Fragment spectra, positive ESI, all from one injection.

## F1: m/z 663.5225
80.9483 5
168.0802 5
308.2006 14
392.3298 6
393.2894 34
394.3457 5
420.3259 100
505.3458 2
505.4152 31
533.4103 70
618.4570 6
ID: No annotation. Retention time: 8.6 min.

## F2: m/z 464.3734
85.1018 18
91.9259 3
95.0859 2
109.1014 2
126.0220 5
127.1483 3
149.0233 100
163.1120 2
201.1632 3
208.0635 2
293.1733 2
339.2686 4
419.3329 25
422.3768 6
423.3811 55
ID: Ion formula C28H50NO4+; adduct and structure open. Likely class: Benzene and substituted derivatives. Confidence 0.93. Retention time: 8.6 min.
Assigned peaks: 149.0233: C8H5O3+; 85.1018: C6H13+

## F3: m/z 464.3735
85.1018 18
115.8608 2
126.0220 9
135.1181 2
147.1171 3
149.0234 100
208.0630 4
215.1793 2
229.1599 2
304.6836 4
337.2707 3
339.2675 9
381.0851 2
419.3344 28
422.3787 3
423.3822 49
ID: Ion formula C28H50NO4+; adduct and structure open. Likely class: Benzene and substituted derivatives. Confidence 0.92. Retention time: 8.7 min.
Assigned peaks: 149.0234: C8H5O3+; 85.1018: C6H13+
Possible structures for C28H46O4 [M+NH4]+ (probability): 13% Didecyl phthalate, CCCCCCCCCCOC(=O)c1ccccc1C(=O)OCCCCCCCCCC; 4% 2-(15-methyl-6-propylhexadecan-7-yl)oxycarbonylbenzoic acid, CCCCCC(CCC)C(CCCCCCCC(C)C)OC(=O)c1ccccc1C(=O)O; 4% 2-(6-propylheptadecan-7-yloxycarbonyl)benzoic acid, CCCCCCCCCCC(OC(=O)c1ccccc1C(=O)O)C(CCC)CCCCC; 79% none of these

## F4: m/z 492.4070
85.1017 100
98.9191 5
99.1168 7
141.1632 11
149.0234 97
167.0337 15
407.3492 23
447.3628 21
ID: C30H54NO4+; most likely C30H50O4 as [M+NH4]+. No structure assigned. Likely class: Benzene and substituted derivatives. Confidence 0.93. Retention time: 8.8 min.
Assigned peaks: 167.0337: C8H7O4+; 149.0234: C8H5O3+; 141.1632: C10H21+; 99.1168: C7H15+; 85.1017: C6H13+
Possible structures for C30H50O4 [M+NH4]+ (probability): 4% Diundecyl phthalate, CCCCCCCCCCCOC(=O)c1ccccc1C(=O)OCCCCCCCCCCC; 3% bis(9-methyldecyl) benzene-1,4-dicarboxylate, CC(C)CCCCCCCCOC(=O)c1ccc(C(=O)OCCCCCCCCC(C)C)cc1; 3% CCCCCCCCCCCCOC(=O)c1ccc(C(=O)OCCCCCCCCCC)cc1 (in silico); 90% none of these

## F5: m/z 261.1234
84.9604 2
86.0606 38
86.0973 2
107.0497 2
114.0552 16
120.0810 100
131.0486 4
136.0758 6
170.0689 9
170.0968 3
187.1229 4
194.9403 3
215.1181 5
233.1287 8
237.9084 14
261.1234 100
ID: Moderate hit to cyclo(Phe-4-Hyp), O=C1NC(Cc2ccccc2)C(=O)N2CC(O)CC12; C14H16N2O3 as [M+H]+. The formula is firmer than the structure. Could also be cyclo(-L-Phe-D-6-Hyp) (O=C1C(Cc2ccccc2)NC(=O)C2(O)CCCN12). (Organic acids and derivatives / Carboxylic acids and derivatives). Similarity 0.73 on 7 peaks. Retention time: 11.0 min.
Assigned peaks: 261.1234: C14H17N2O3+ precursor; 233.1287: C13H17N2O2+ loss of CO; 215.1181: C13H15N2O+ loss of CH2O2; 187.1229: C12H15N2+ loss of C2H2O3; 131.0486: C9H7O+ loss of C5H10N2O2; 120.0810: C8H10N+ loss of C6H7NO3; 114.0552: C5H8NO2+ loss of C9H9NO

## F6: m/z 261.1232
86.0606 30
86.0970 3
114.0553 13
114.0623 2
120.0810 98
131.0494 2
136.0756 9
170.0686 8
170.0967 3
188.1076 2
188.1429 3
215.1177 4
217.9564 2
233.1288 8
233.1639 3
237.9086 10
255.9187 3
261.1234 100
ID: Tentative: cyclo(Phe-4-Hyp) (C14H16N2O3, [M+H]+), O=C1NC(Cc2ccccc2)C(=O)N2CC(O)CC12, or a close isomer. Could also be cyclo(-L-Phe-D-6-Hyp) (O=C1C(Cc2ccccc2)NC(=O)C2(O)CCCN12). Compound class: Organic acids and derivatives / Carboxylic acids and derivatives. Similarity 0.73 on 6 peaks. Retention time: 11.2 min.
Assigned peaks: 261.1234: C14H17N2O3+ precursor; 233.1288: C13H17N2O2+ loss of CO; 215.1177: C13H15N2O+ loss of CH2O2; 131.0494: C9H7O+ loss of C5H10N2O2; 120.0810: C8H10N+ loss of C6H7NO3; 114.0553: C5H8NO2+ loss of C9H9NO

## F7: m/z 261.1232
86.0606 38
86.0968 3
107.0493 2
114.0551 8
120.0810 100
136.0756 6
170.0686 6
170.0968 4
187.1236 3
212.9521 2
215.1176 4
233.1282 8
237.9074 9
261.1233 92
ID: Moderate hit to cyclo(-L-Phe-D-6-Hyp), O=C1C(Cc2ccccc2)NC(=O)C2(O)CCCN12; C14H16N2O3 as [M+H]+. The formula is firmer than the structure. Alternative with the same formula: cyclo(Phe-4-Hyp) (O=C1NC(Cc2ccccc2)C(=O)N2CC(O)CC12). Class: Organic acids and derivatives / Carboxylic acids and derivatives. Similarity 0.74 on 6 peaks. Retention time: 11.4 min.
Assigned peaks: 261.1233: C14H17N2O3+ precursor; 215.1176: C13H15N2O+ loss of CH2O2; 187.1236: C12H15N2+ loss of C2H2O3; 170.0968: C12H12N+ loss of C2H5NO3; 120.0810: C8H10N+ loss of C6H7NO3; 114.0551: C5H8NO2+ loss of C9H9NO; 86.0606: C4H8NO+ loss of C10H9NO2

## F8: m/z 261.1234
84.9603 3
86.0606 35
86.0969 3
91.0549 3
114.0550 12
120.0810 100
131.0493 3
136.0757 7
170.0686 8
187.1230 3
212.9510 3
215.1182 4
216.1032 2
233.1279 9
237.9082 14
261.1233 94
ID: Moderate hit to cyclo(Phe-4-Hyp), O=C1NC(Cc2ccccc2)C(=O)N2CC(O)CC12; C14H16N2O3 as [M+H]+. The formula is firmer than the structure. Could also be cyclo(-L-Phe-D-6-Hyp) (O=C1C(Cc2ccccc2)NC(=O)C2(O)CCCN12). (Organic acids and derivatives > Carboxylic acids and derivatives). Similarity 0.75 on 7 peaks. Retention time: 11.5 min.
Assigned peaks: 261.1233: C14H17N2O3+ precursor; 233.1279: C13H17N2O2+ loss of CO; 215.1182: C13H15N2O+ loss of CH2O2; 187.1230: C12H15N2+ loss of C2H2O3; 131.0493: C9H7O+ loss of C5H10N2O2; 120.0810: C8H10N+ loss of C6H7NO3; 114.0550: C5H8NO2+ loss of C9H9NO

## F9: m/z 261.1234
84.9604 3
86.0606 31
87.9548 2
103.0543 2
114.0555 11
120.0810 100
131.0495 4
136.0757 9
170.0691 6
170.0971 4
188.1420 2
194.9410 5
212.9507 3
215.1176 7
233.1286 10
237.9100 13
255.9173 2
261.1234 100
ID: Tentative: cyclo(Phe-4-Hyp) (C14H16N2O3, [M+H]+), OC1CC2C(=O)NC(Cc3ccccc3)C(=O)N2C1, or a close isomer. Alternative with the same formula: cyclo(-L-Phe-D-6-Hyp) (O=C1C(Cc2ccccc2)NC(=O)C2(O)CCCN12). Belongs to Organic acids and derivatives / Carboxylic acids and derivatives. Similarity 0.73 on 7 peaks. Retention time: 11.7 min.
Assigned peaks: 261.1234: C14H17N2O3+ precursor; 233.1286: C13H17N2O2+ loss of CO; 215.1176: C13H15N2O+ loss of CH2O2; 131.0495: C9H7O+ loss of C5H10N2O2; 120.0810: C8H10N+ loss of C6H7NO3; 114.0555: C5H8NO2+ loss of C9H9NO; 103.0543: C8H7+ loss of C6H10N2O3

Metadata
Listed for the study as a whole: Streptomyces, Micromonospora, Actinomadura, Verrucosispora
MS platform: Q Exactive
Preparation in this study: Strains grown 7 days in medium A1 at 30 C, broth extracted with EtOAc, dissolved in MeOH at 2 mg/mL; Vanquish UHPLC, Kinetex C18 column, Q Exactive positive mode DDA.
Extract: ethyl acetate
Medium: medium A1
Time: 7 days
Material: bacterial culture crude extract
Method: Q Exactive, C18, positive mode
Strain: PTE-031
Title: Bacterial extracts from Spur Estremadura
